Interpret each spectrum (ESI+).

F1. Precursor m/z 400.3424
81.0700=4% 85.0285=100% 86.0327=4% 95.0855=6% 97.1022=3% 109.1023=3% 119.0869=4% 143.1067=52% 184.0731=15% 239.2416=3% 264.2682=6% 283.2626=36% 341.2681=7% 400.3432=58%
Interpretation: The ion is C23H46NO4+. Estimated probability 1.00. Retention 6.7 min.
Assigned peaks: 400.3432 precursor; 341.2681 C20H37O4+ loss of C3H9N; 283.2626 C18H35O2+; 264.2682 C18H34N+; 143.1067 C8H15O2+; 95.0855 C7H11+; 85.0285 C4H5O2+; 81.0700 C6H9+

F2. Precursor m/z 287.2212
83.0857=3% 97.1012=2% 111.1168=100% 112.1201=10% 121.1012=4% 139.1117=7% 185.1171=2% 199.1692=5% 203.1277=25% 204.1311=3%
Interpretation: C16H31O4+; most likely C16H30O4 as [M+H]+. No structure assigned. Estimated probability 0.98. Retention 6.7 min.
Assigned peaks: 203.1277 C10H19O4+ loss of C6H12; 199.1692 C12H23O2+ loss of C4H8O2; 139.1117 C9H15O+; 111.1168 C8H15+

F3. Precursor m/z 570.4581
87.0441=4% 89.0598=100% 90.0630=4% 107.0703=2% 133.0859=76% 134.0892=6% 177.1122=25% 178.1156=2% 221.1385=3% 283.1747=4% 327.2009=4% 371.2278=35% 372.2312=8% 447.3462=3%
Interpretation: C29H64NO9+; most likely C29H60O9 as [M+NH4]+. No structure assigned. Class: Organooxygen compounds. Estimated probability 0.96. Retention 6.8 min.
Assigned peaks: 371.2278 C16H35O9+; 283.1747 C12H27O7+; 177.1122 C8H17O4+; 133.0859 C6H13O3+; 89.0598 C4H9O2+
Structure candidates for C29H60O9 [M+NH4]+, most likely first: 26% CCCCCCCCCCCC(C)OCCOCCOCCOCCOCCOCCOCCOCCO; 14% CCCCCCCCCCCCCOCCOCCOCCOCCOCCOCCOCCOCCO; 4% CCCCCCCCCCC(CC)OCCOCCOCCOCCOCCOCCOCCOCCO (in silico); 3% CCCCCCC(CCCCCC)OCCOCCOCCOCCOCCOCCOCCOCCO (in silico); 53% none of these

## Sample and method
Listed for the study as a whole: Homo sapiens, Propionibacterium acnes
Mass spectrometer: Q Exactive
Preparation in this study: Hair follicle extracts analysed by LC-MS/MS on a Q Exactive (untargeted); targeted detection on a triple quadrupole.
Material: hair follicle extract
Dataset: hair follicles propimycin detection
Accession: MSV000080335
